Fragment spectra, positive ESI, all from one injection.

{"title": 1, "z": "1+", "selected_ion_mz": 273.1808, "masses": [55.0550,83.0861,100.1127,128.1071,145.1333,185.0954,224.1286,227.1057,227.1754,255.1705], "heights": [109,461,77,999,105,66,81,77,96,253], "annotation": ["C4H7+","C6H11+ loss of C7H14N2O4","C6H14N+ loss of C7H11NO4","C7H14NO+ loss of C6H11NO3","C7H17N2O+ loss of C6H8O3","","C12H18NO3+ loss of CH7NO","","C12H23N2O2+ loss of CH2O2","C13H23N2O3+ loss of H2O"]}
Call: C13H25N2O4+; most likely C13H24N2O4 as [M+H]+. No structure assigned. Elutes at 3.1 min.

{"title": 2, "z": "1+", "selected_ion_mz": 356.1340, "masses": [57.0706,74.0971,161.0961,203.1068,246.1140,278.1047,292.1179,310.1261,338.1250,356.1360], "heights": [70,999,60,57,61,81,88,65,91,89], "annotation": ["C4H9+","C4H12N+","C11H13O+ loss of C5H9NO7","C13H15O2+ loss of C3H7NO6","C14H16NO3+ loss of C2H6O5","","C15H18NO5+ loss of CH2O2 + H2O","","C16H20NO7+ loss of H2O","C16H22NO8+ precursor"]}
Call: Ion formula C16H22NO8+; adduct and structure open. Elutes at 2.8 min.

{"title": 3, "z": "1+", "selected_ion_mz": 231.1705, "masses": [69.0706,86.0970,100.0761,111.0444,128.0708,140.0705,168.1384,186.1488,196.1333,214.1437], "heights": [212,160,305,268,677,116,344,90,999,309], "annotation": ["C5H9+ loss of C6H14N2O3","C5H12N+ loss of C6H11NO3","C5H10NO+ loss of C6H13NO2","C6H7O2+ loss of C5H16N2O","C6H10NO2+ loss of C5H13NO","","C10H18NO+ loss of CH5NO2","C10H20NO2+ loss of CH3NO","C11H18NO2+ loss of H2O + NH3","C11H20NO3+ loss of NH3"]}
Call: C11H23N2O3+; most likely C11H22N2O3 as [M+H]+. No structure assigned. Class: Fatty Acyls. Elutes at 1.9 min.

{"title": 4, "z": "1+", "selected_ion_mz": 241.1548, "masses": [85.0653,96.0813,97.0651,110.0602,113.1078,195.1138,223.1086,223.1445,224.1290,241.1567], "heights": [423,999,80,44,52,57,75,403,66,729], "annotation": ["C5H9O+ loss of C7H12N2O2","C6H10N+ loss of C6H11NO3","C6H9O+ loss of C6H12N2O2","C6H8NO+ loss of C6H13NO2","C6H13N2+ loss of C6H8O3","C10H15N2O2+ loss of C2H6O","","C12H19N2O2+ loss of H2O","C12H18NO3+ loss of NH3","C12H21N2O3+ precursor"]}
Call: Ion formula C12H21N2O3+; adduct and structure open. Elutes at 1.4 min.

{"title": 5, "z": "1+", "selected_ion_mz": 370.1134, "masses": [57.0705,74.0970,110.0602,164.0709,220.8964,260.0927,306.0990,324.1105,334.0928,352.1028], "heights": [110,999,89,91,136,102,142,94,150,192], "annotation": ["C4H9+","C4H12N+","C6H8NO+","C9H10NO2+","","C14H14NO4+ loss of C2H6O5","C15H16NO6+ loss of CH2O2 + H2O","","C16H16NO7+ loss of 2 H2O","C16H18NO8+ loss of H2O"]}
Call: C16H20NO9+; most likely C16H19NO9 as [M+H]+. No structure assigned. Elutes at 1.9 min.

{"title": 6, "z": "1+", "selected_ion_mz": 220.1332, "masses": [55.0319,131.0853,160.0761,174.0913,174.1272,178.0857,192.1017,202.0863,202.1223,220.1333], "heights": [15,16,24,38,23,30,25,25,30,999], "annotation": ["","C10H11+ loss of C3H7NO2","C10H10NO+ loss of C3H8O","C11H12NO+ loss of C2H6O","","","C11H14NO2+ loss of C2H4","","C13H16NO+ loss of H2O","C13H18NO2+ precursor"]}
Call: C13H18NO2+; most likely C13H17NO2 as [M+H]+. No structure assigned. Elutes at 1.6 min.

{"title": 7, "z": "1+", "selected_ion_mz": 246.1337, "masses": [69.0704,86.0607,96.0812,97.0651,114.0553,114.0916,182.1177,200.1281,210.1126,228.1230], "heights": [67,78,299,71,271,999,144,180,219,178], "annotation": ["C5H9+ loss of C6H11NO5","C4H8NO+ loss of C7H12O4","C6H10N+ loss of C5H10O5","C6H9O+ loss of C5H11NO4","C5H8NO2+ loss of C6H12O3","C6H12NO+ loss of C5H8O4","C10H16NO2+ loss of CH2O2 + H2O","C10H18NO3+ loss of CH2O2","C11H16NO3+ loss of 2 H2O","C11H18NO4+ loss of H2O"]}
Call: C11H20NO5+; most likely C11H19NO5 as [M+H]+. No structure assigned. Elutes at 2.6 min.
Ranked candidates for C11H19NO5 [M+H]+: 6-(4-carboxybutanoylamino)hexanoic acid, O=C(O)CCCCCNC(=O)CCCC(=O)O (in silico) 0.19; other 0.81

{"title": 8, "z": "1+", "selected_ion_mz": 295.1290, "masses": [221.8289,233.1289,235.1091,249.1229,259.1056,277.0814,277.1183,277.1557,278.1027,295.1291], "heights": [68,86,69,83,91,134,383,87,85,999], "annotation": ["","C13H17N2O2+ loss of CH2O3","C12H15N2O3+ loss of C2H4O2","","","","C14H17N2O4+ loss of H2O","","C14H16NO5+ loss of NH3","C14H19N2O5+ precursor"]}
Call: Ion formula C14H19N2O5+; adduct and structure open. Elutes at 1.6 min.

{"title": 9, "z": "1+", "selected_ion_mz": 273.1808, "masses": [69.0706,96.0813,100.0759,114.0917,128.0709,129.0911,206.1178,224.1282,228.1596,256.1545], "heights": [261,705,148,999,172,371,362,577,422,307], "annotation": ["C5H9+","C6H10N+ loss of C7H15NO4","C5H10NO+ loss of C8H15NO3","C6H12NO+ loss of C7H13NO3","C6H10NO2+ loss of C7H15NO2","C7H13O2+ loss of C6H12N2O2","C12H16NO2+ loss of CH9NO2","C12H18NO3+ loss of CH7NO","C12H22NO3+ loss of CH3NO","C13H22NO4+ loss of NH3"]}
Call: Ion formula C13H25N2O4+; adduct and structure open. Elutes at 3.5 min.

{"title": 10, "z": "1+", "selected_ion_mz": 278.1389, "masses": [72.0814,126.0917,204.1029,219.0482,219.0741,232.1340,260.0934,260.1295,260.1633,278.1396], "heights": [33,75,25,36,23,40,25,51,26,999], "annotation": ["C4H10N+","C7H12NO+ loss of C8H8O3","C12H14NO2+ loss of C3H6O2","","","C14H18NO2+ loss of CH2O2","","C15H18NO3+ loss of H2O","","C15H20NO4+ precursor"]}
Call: Ion formula C15H20NO4+; adduct and structure open. Elutes at 1.3 min.

{"title": 11, "z": "1+", "selected_ion_mz": 279.1340, "masses": [145.1015,159.0806,163.0869,189.0912,190.1234,205.0868,233.1304,261.1232,262.1072,279.1345], "heights": [93,107,805,104,94,82,133,266,76,999], "annotation": ["C11H13+ loss of C3H6N2O4","C11H11O+ loss of C3H8N2O3","C9H11N2O+ loss of C5H8O3","C12H13O2+ loss of C2H6N2O2","C12H16NO+ loss of C2H3NO3","C12H13O3+ loss of C2H6N2O","","C14H17N2O3+ loss of H2O","","C14H19N2O4+ precursor"]}
Call: Ion formula probably C14H19N2O4+. Elutes at 2.3 min.

{"title": 12, "z": "1+", "selected_ion_mz": 374.1449, "masses": [57.0706,74.0970,109.0652,177.0911,233.0806,275.0917,293.1012,311.1114,321.0977,328.1199], "heights": [109,999,48,44,44,44,71,47,48,45], "annotation": ["C4H9+","C4H12N+","C7H9O+","C11H13O2+ loss of C5H11NO7","C13H13O4+ loss of C3H11NO5","C15H15O5+ loss of CH9NO4","","","C16H17O7+ loss of 2 H2O + NH3",""]}
Call: Ion formula C16H24NO9+; adduct and structure open. Another ion of the same compound would help confirm this. Elutes at 2.6 min.

{"title": 13, "z": "1+", "selected_ion_mz": 234.1489, "masses": [58.0658,60.0815,83.0497,113.9639,128.0704,129.0701,131.9742,157.0643,216.1387,234.1485], "heights": [85,34,34,42,29,84,27,25,21,999], "annotation": ["C3H8N+ loss of C11H12O2","C3H10N+ loss of C11H10O2","C5H7O+ loss of C9H13NO","","C6H10NO2+ loss of C8H10","C10H9+ loss of C4H11NO2","","","C14H18NO+ loss of H2O","C14H20NO2+ precursor"]}
Call: Ion formula C14H20NO2+; adduct and structure open. Elutes at 1.7 min.

{"title": 14, "z": "1+", "selected_ion_mz": 309.1447, "masses": [160.0751,175.0741,202.1220,230.1185,247.1441,263.1393,265.1536,291.0952,291.1342,309.1443], "heights": [145,140,158,177,314,147,272,183,432,999], "annotation": ["","","","C14H16NO2+ loss of CH5NO3","C14H19N2O2+ loss of CH2O3","C14H19N2O3+ loss of CH2O2","","","C15H19N2O4+ loss of H2O","C15H21N2O5+ precursor"]}
Call: Ion formula C15H21N2O5+; adduct and structure open. Elutes at 2.3 min.

{"title": 15, "z": "1+", "selected_ion_mz": 227.1755, "masses": [55.0549,83.0861,100.1124,117.1389,139.0866,209.1648,227.1753], "heights": [59,68,999,11,12,159,167], "annotation": ["C4H7+ loss of C8H16N2O2","C6H11+ loss of C6H12N2O2","C6H14N+ loss of C6H9NO2","","","C12H21N2O+ loss of H2O","C12H23N2O2+ precursor"]}
Call: Ion formula C12H23N2O2+; adduct and structure open. Elutes at 2.2 min.

{"title": 16, "z": "1+", "selected_ion_mz": 356.1341, "masses": [57.0707,74.0971,124.0764,218.0769,218.1018,292.0840,292.1181,324.1106,338.1238,356.1348], "heights": [91,999,73,152,94,77,84,69,138,98], "annotation": ["C4H9+","C4H12N+","C7H10NO+","","","","C15H18NO5+ loss of CH2O2 + H2O","","C16H20NO7+ loss of H2O","C16H22NO8+ precursor"]}
Call: Ion formula C16H22NO8+; adduct and structure open. Elutes at 2.5 min.

{"title": 17, "z": "1+", "selected_ion_mz": 236.1283, "masses": [162.0914,172.1120,174.1281,176.1068,190.0864,190.1222,200.1070,218.0801,218.1174,236.1283], "heights": [44,285,94,43,63,79,525,99,586,999], "annotation": ["C10H12NO+ loss of C3H6O2","C12H14N+ loss of CH2O2 + H2O","C12H16N+ loss of CH2O3","C11H14NO+ loss of C2H4O2","C11H12NO2+ loss of C2H6O","","C13H14NO+ loss of 2 H2O","","C13H16NO2+ loss of H2O","C13H18NO3+ precursor"]}
Call: C13H18NO3+; most likely C13H17NO3 as [M+H]+. No structure assigned. Elutes at 1.4 min.
Ranked candidates for C13H17NO3 [M+H]+: Virosine B, O=C1C=C2CC3C(O)CC2(O1)C1CCCCN31 0.08; O=C1C=C2CC(O)C3CC2(O1)C1CCCCN31 0.04; other 0.88

{"title": 18, "z": "1+", "selected_ion_mz": 245.1862, "masses": [83.0859,100.1126,101.0601,114.0552,117.1391,129.0548,195.1494,196.1336,213.1598,245.1866], "heights": [81,999,206,51,86,180,370,75,104,464], "annotation": ["C6H11+ loss of C6H14N2O3","C6H14N+ loss of C6H11NO3","C5H9O2+ loss of C7H16N2O","C5H8NO2+ loss of C7H17NO","C6H17N2+ loss of C6H8O3","C6H9O3+ loss of C6H16N2","C11H19N2O+ loss of CH6O2","C11H18NO2+ loss of CH7NO","C11H21N2O2+ loss of CH4O","C12H25N2O3+ precursor"]}
Call: C12H25N2O3+; most likely C12H24N2O3 as [M+H]+. No structure assigned. Elutes at 1.5 min.
Ranked candidates for C12H24N2O3 [M+H]+: 6-(6-aminohexylamino)-6-oxohexanoic acid, NCCCCCCNC(=O)CCCCC(=O)O (in silico) 0.13; COC(=O)CCCC(=O)NCCCCCCN (in silico) 0.04; other 0.83

{"title": 19, "z": "1+", "selected_ion_mz": 358.2700, "masses": [74.0971,83.0861,100.1125,114.0917,117.1389,209.1648,227.1756,322.2486,340.2595,358.2697], "heights": [65,47,919,907,46,220,103,49,108,999], "annotation": ["C4H12N+","C6H11+","C6H14N+","C6H12NO+","C6H17N2+","C12H21N2O+ loss of C6H15NO3","C12H23N2O2+ loss of C6H13NO2","","C18H34N3O3+ loss of H2O","C18H36N3O4+ precursor"]}
Call: C18H36N3O4+; most likely C18H35N3O4 as [M+H]+. No structure assigned. Elutes at 2.3 min.
Ranked candidates for C18H35N3O4 [M+H]+: 6-[6-(6-aminohexanoylamino)hexanoylamino]hexanoic acid, NCCCCCC(=O)NCCCCCC(=O)NCCCCCC(=O)O 0.06; NCCCCCCNC(=O)CCCCC(=O)NCCCCCC(=O)O (in silico) 0.05; other 0.89

{"title": 20, "z": "1+", "selected_ion_mz": 260.1493, "masses": [69.0706,96.0813,97.0652,114.0553,114.0917,129.0913,182.1178,210.1125,214.1440,228.1231], "heights": [463,999,300,844,745,332,449,907,296,391], "annotation": ["C5H9+ loss of C7H13NO5","C6H10N+ loss of C6H12O5","C6H9O+ loss of C6H13NO4","C5H8NO2+ loss of C7H14O3","C6H12NO+ loss of C6H10O4","C7H13O2+ loss of C5H9NO3","C10H16NO2+ loss of C2H6O3","C11H16NO3+ loss of CH6O2","C11H20NO3+ loss of CH2O2","C11H18NO4+ loss of CH4O"]}
Call: C12H22NO5+; most likely C12H21NO5 as [M+H]+. No structure assigned. Class: Fatty Acyls. Elutes at 3.8 min.
Ranked candidates for C12H21NO5 [M+H]+: COC(=O)CCCCCNC(=O)CCCC(=O)O (in silico) 0.15; 6-(5-carboxypentylamino)-6-oxohexanoic acid, O=C(O)CCCCCNC(=O)CCCCC(=O)O 0.05; other 0.80

{"title": 21, "z": "1+", "selected_ion_mz": 227.1755, "masses": [55.0550,83.0861,100.1125,117.1391,139.0867,209.1649,227.1754], "heights": [55,62,999,11,12,169,170], "annotation": ["C4H7+ loss of C8H16N2O2","C6H11+ loss of C6H12N2O2","C6H14N+ loss of C6H9NO2","","","C12H21N2O+ loss of H2O","C12H23N2O2+ precursor"]}
Call: Ion formula C12H23N2O2+; adduct and structure open. Elutes at 2.3 min.

{"title": 22, "z": "1+", "selected_ion_mz": 265.1185, "masses": [110.0604,162.0920,173.1083,203.1179,219.1142,221.1289,247.1082,247.1447,248.1282,265.1191], "heights": [23,24,33,44,103,69,281,79,26,999], "annotation": ["C6H8NO+ loss of C7H9NO3","C10H12NO+ loss of C3H5NO3","C11H13N2+ loss of C2H4O4","C12H15N2O+ loss of CH2O3","C12H15N2O2+ loss of CH2O2","C12H17N2O2+ loss of CO2","C13H15N2O3+ loss of H2O","","","C13H17N2O4+ precursor"]}
Call: Ion formula C13H17N2O4+; adduct and structure open. Elutes at 1.5 min.

{"title": 23, "z": "1+", "selected_ion_mz": 260.1494, "masses": [86.0606,96.0813,101.0601,114.0554,114.0917,129.0548,182.1176,200.1283,210.1125,228.1232], "heights": [58,230,292,165,999,250,97,120,162,174], "annotation": ["C4H8NO+ loss of C8H14O4","C6H10N+ loss of C6H12O5","C5H9O2+ loss of C7H13NO3","C5H8NO2+ loss of C7H14O3","C6H12NO+ loss of C6H10O4","C6H9O3+ loss of C6H13NO2","C10H16NO2+ loss of C2H6O3","C10H18NO3+ loss of C2H4O2","C11H16NO3+ loss of CH6O2","C11H18NO4+ loss of CH4O"]}
Call: C12H22NO5+; most likely C12H21NO5 as [M+H]+. No structure assigned. Class: Fatty Acyls. Elutes at 3.6 min.
Ranked candidates for C12H21NO5 [M+H]+: 6-(5-carboxypentylamino)-6-oxohexanoic acid, O=C(O)CCCCCNC(=O)CCCCC(=O)O 0.30; COC(=O)CCCC(=O)NCCCCCC(=O)O (in silico) 0.06; other 0.64

{"title": 24, "z": "1+", "selected_ion_mz": 246.1336, "masses": [59.0498,86.0606,101.0601,111.0443,150.0914,152.1071,178.0863,196.0969,200.1285,228.1232], "heights": [51,999,378,100,412,104,549,92,124,118], "annotation": ["C3H7O+ loss of C8H13NO4","C4H8NO+ loss of C7H12O4","C5H9O2+ loss of C6H11NO3","C6H7O2+ loss of C5H13NO3","C9H12NO+ loss of C2H8O4","C9H14NO+ loss of C2H6O4","C10H12NO2+ loss of CH8O3","C10H14NO3+ loss of CH6O2","C10H18NO3+ loss of CH2O2","C11H18NO4+ loss of H2O"]}
Call: C11H20NO5+; most likely C11H19NO5 as [M+H]+. No structure assigned. Class: Carboxylic acids and derivatives. Elutes at 2.8 min.
Ranked candidates for C11H19NO5 [M+H]+: 6-[(4-methoxy-4-oxobutyl)amino]-6-oxohexanoic acid, COC(=O)CCCNC(=O)CCCCC(=O)O 0.17; other 0.83

{"title": 25, "z": "1+", "selected_ion_mz": 241.1548, "masses": [69.0706,71.0862,72.0814,86.0607,96.0812,114.0917,196.1333,206.1178,224.1281,241.1552], "heights": [77,85,71,54,230,999,106,82,69,72], "annotation": ["C5H9+ loss of C7H12N2O3","C5H11+ loss of C7H10N2O3","C4H10N+ loss of C8H11NO3","C4H8NO+ loss of C8H13NO2","C6H10N+ loss of C6H11NO3","C6H12NO+ loss of C6H9NO2","C11H18NO2+ loss of CH3NO","C12H16NO2+ loss of H2O + NH3","C12H18NO3+ loss of NH3","C12H21N2O3+ precursor"]}
Call: Ion formula C12H21N2O3+; adduct and structure open. Elutes at 2.2 min.

{"title": 26, "z": "1+", "selected_ion_mz": 372.1290, "masses": [57.0705,59.0497,74.0970,101.0600,109.0651,290.1041,308.1131,309.0948,337.0925,340.2579], "heights": [70,91,999,183,75,68,97,68,77,95], "annotation": ["C4H9+","C3H7O+","C4H12N+","C5H9O2+","C7H9O+","C15H16NO5+ loss of CH6O4","C15H18NO6+ loss of CH2O2 + H2O","","C16H17O8+ loss of H2O + NH3",""]}
Call: Ion formula probably C16H22NO9+. Elutes at 2.4 min.

{"title": 27, "z": "1+", "selected_ion_mz": 276.1595, "masses": [98.0605,112.0760,149.9402,176.1436,184.0967,188.0700,230.1169,258.1143,258.1493,276.1598], "heights": [70,34,14,19,44,17,19,18,52,999], "annotation": ["C5H8NO+ loss of C11H14O2","C6H10NO+ loss of C10H12O2","","C12H18N+ loss of C4H4O3","C9H14NO3+ loss of C7H8","","","","C16H20NO2+ loss of H2O","C16H22NO3+ precursor"]}
Call: Ion formula C16H22NO3+; adduct and structure open. Elutes at 1.9 min.

{"title": 28, "z": "1+", "selected_ion_mz": 258.1813, "masses": [96.0812,100.0760,111.0446,114.0916,128.0708,131.1180,206.1176,224.1278,241.1259,241.1544], "heights": [153,101,65,999,158,84,74,101,127,139], "annotation": ["C6H10N+ loss of C6H14N2O3","C5H10NO+ loss of C7H14N2O2","C6H7O2+ loss of C6H17N3O","C6H12NO+ loss of C6H12N2O2","C6H10NO2+ loss of C6H14N2O","C6H15N2O+ loss of C6H9NO2","","","","C12H21N2O3+ loss of NH3"]}
Call: C12H24N3O3+; most likely C12H23N3O3 as [M+H]+. No structure assigned. Class: Fatty Acyls. Elutes at 1.7 min.
Ranked candidates for C12H23N3O3 [M+H]+: NC(=O)CCCCCNC(=O)CCCCC(N)=O (in silico) 0.18; other 0.82

{"title": 29, "z": "1+", "selected_ion_mz": 259.1653, "masses": [96.0812,97.0653,101.0601,114.0554,114.0916,129.0547,131.1181,210.1123,227.1391,228.1230], "heights": [77,43,260,57,999,228,47,97,107,76], "annotation": ["C6H10N+ loss of C6H13NO4","C6H9O+ loss of C6H14N2O3","C5H9O2+ loss of C7H14N2O2","C5H8NO2+ loss of C7H15NO2","C6H12NO+ loss of C6H11NO3","C6H9O3+ loss of C6H14N2O","C6H15N2O+ loss of C6H8O3","C11H16NO3+ loss of CH7NO","C11H19N2O3+ loss of CH4O","C11H18NO4+ loss of CH5N"]}
Call: C12H23N2O4+; most likely C12H22N2O4 as [M+H]+. No structure assigned. Elutes at 2.6 min.

{"title": 30, "z": "1+", "selected_ion_mz": 227.1754, "masses": [69.0705,79.0547,96.0812,97.0652,100.1124,113.1076,114.0916,115.0758,209.1649,227.1753], "heights": [77,41,362,27,42,75,270,21,200,999], "annotation": ["C5H9+ loss of C7H14N2O2","C6H7+ loss of C6H16N2O2","C6H10N+ loss of C6H13NO2","C6H9O+ loss of C6H14N2O","C6H14N+ loss of C6H9NO2","C6H13N2+ loss of C6H10O2","C6H12NO+ loss of C6H11NO","C6H11O2+ loss of C6H12N2","C12H21N2O+ loss of H2O","C12H23N2O2+ precursor"]}
Call: Ion formula C12H23N2O2+; adduct and structure open. Elutes at 1.9 min.

{"title": 31, "z": "1+", "selected_ion_mz": 453.3438, "masses": [83.0861,100.1125,182.1541,209.1650,210.1490,226.1916,326.2803,336.2281,435.3332,453.3437], "heights": [83,814,233,520,511,187,113,133,454,999], "annotation": ["C6H11+","C6H14N+","C11H20NO+","C12H21N2O+","C12H20NO2+","C12H24N3O+","C18H36N3O2+ loss of C6H9NO2","","C24H43N4O3+ loss of H2O","C24H45N4O4+ precursor"]}
Call: Ion formula C24H45N4O4+; adduct and structure open. Class: Lactams. Elutes at 4.1 min.

{"title": 32, "z": "1+", "selected_ion_mz": 282.1701, "masses": [74.0971,190.0864,208.1330,218.0813,222.1492,236.0918,264.0874,264.1263,264.1603,282.1701], "heights": [46,21,29,25,42,20,41,39,34,999], "annotation": ["C4H12N+","","C12H18NO2+ loss of C3H6O2","","C13H20NO2+ loss of C2H4O2","","","","C15H22NO3+ loss of H2O","C15H24NO4+ precursor"]}
Call: Ion formula C15H24NO4+; adduct and structure open. Elutes at 1.5 min.
Ranked candidates for C15H23NO4 [M+H]+: ethyl 4-[bis(2-hydroxypropyl)amino]benzoate, CCOC(=O)c1ccc(N(CC(C)O)CC(C)O)cc1 0.24; 11-azaartemisinin, CC1CCC2C(C)C(O)=NC3OC4(C)CCC1C32OO4 0.05; CCCC(=O)C1=C(O)C(C(=O)OC)C(C)(C)CC1=NC 0.04; other 0.67

{"title": 33, "z": "1+", "selected_ion_mz": 241.1547, "masses": [79.0548,96.0812,97.0652,100.0761,111.0443,114.0917,128.0708,196.1333,224.1282,241.1545], "heights": [614,293,462,373,275,408,826,348,999,681], "annotation": ["C6H7+ loss of C6H14N2O3","C6H10N+ loss of C6H11NO3","C6H9O+ loss of C6H12N2O2","C5H10NO+ loss of C7H11NO2","C6H7O2+ loss of C6H14N2O","C6H12NO+ loss of C6H9NO2","C6H10NO2+ loss of C6H11NO","C11H18NO2+ loss of CH3NO","C12H18NO3+ loss of NH3","C12H21N2O3+ precursor"]}
Call: C12H21N2O3+; most likely C12H20N2O3 as [M+H]+. No structure assigned. Elutes at 2.6 min.

{"title": 34, "z": "1+", "selected_ion_mz": 356.1342, "masses": [57.0705,74.0971,219.1821,232.0979,275.0918,278.1040,292.1197,320.1151,324.1066,338.1227], "heights": [88,999,121,82,67,88,124,81,60,115], "annotation": ["C4H9+","C4H12N+","","C13H14NO3+ loss of C3H8O5","C15H15O5+ loss of CH7NO3","C14H16NO5+ loss of C2H6O3","C15H18NO5+ loss of CH2O2 + H2O","","",""]}
Call: Ion formula C16H22NO8+; adduct and structure open. Elutes at 2.7 min.

{"title": 35, "z": "1+", "selected_ion_mz": 386.2650, "masses": [74.0971,96.0813,111.0443,114.0917,115.0757,131.1180,223.1439,227.1754,244.2017,354.2378], "heights": [223,40,46,999,32,68,28,369,31,36], "annotation": ["C4H12N+","","C6H7O2+","C6H12NO+","","C6H15N2O+","","C12H23N2O2+ loss of C7H13NO3","",""]}
Call: C19H36N3O5+; most likely C19H35N3O5 as [M+H]+. No structure assigned. Elutes at 3.9 min.

{"title": 36, "z": "1+", "selected_ion_mz": 245.1497, "masses": [100.0761,111.0441,114.0917,128.0710,157.1009,171.0800,199.0760,199.1114,218.8403,227.0830], "heights": [999,94,355,104,93,110,117,86,176,89], "annotation": ["C5H10NO+ loss of C6H11NO3","C6H7O2+ loss of C5H14N2O2","C6H12NO+ loss of C5H9NO3","C6H10NO2+ loss of C5H11NO2","","","","","",""]}
Call: Ion formula C11H21N2O4+; adduct and structure open. Elutes at 1.8 min.

{"title": 37, "z": "1+", "selected_ion_mz": 265.1183, "masses": [176.1056,203.1184,219.1134,220.0969,221.1291,233.0926,233.1297,247.1075,247.1439,265.1192], "heights": [72,65,97,97,81,68,146,316,182,999], "annotation": ["","C12H15N2O+ loss of CH2O3","C12H15N2O2+ loss of CH2O2","C12H14NO3+ loss of CH3NO","C12H17N2O2+ loss of CO2","C12H13N2O3+ loss of CH4O","","C13H15N2O3+ loss of H2O","","C13H17N2O4+ precursor"]}
Call: Ion formula C13H17N2O4+; adduct and structure open. Elutes at 1.8 min.

{"title": 38, "z": "1+", "selected_ion_mz": 249.1235, "masses": [147.0807,189.1028,192.1387,203.1201,204.1022,217.0974,231.0769,231.1130,231.1494,249.1240], "heights": [27,41,25,66,38,67,37,228,127,999], "annotation": ["C10H11O+ loss of C3H6N2O2","C11H13N2O+ loss of C2H4O2","","","C12H14NO2+ loss of CH3NO","C12H13N2O2+ loss of CH4O","","C13H15N2O2+ loss of H2O","","C13H17N2O3+ precursor"]}
Call: Ion formula C13H17N2O3+; adduct and structure open. Elutes at 1.5 min.

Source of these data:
Source given for the study: environmental samples
Acquired on: Q Exactive
Preparation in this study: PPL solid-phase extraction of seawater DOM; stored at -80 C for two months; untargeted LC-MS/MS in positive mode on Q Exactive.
Setting: shipboard incubation experiment
Material: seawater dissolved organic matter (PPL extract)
Method: LC-MS/MS positive mode, Q Exactive
Title: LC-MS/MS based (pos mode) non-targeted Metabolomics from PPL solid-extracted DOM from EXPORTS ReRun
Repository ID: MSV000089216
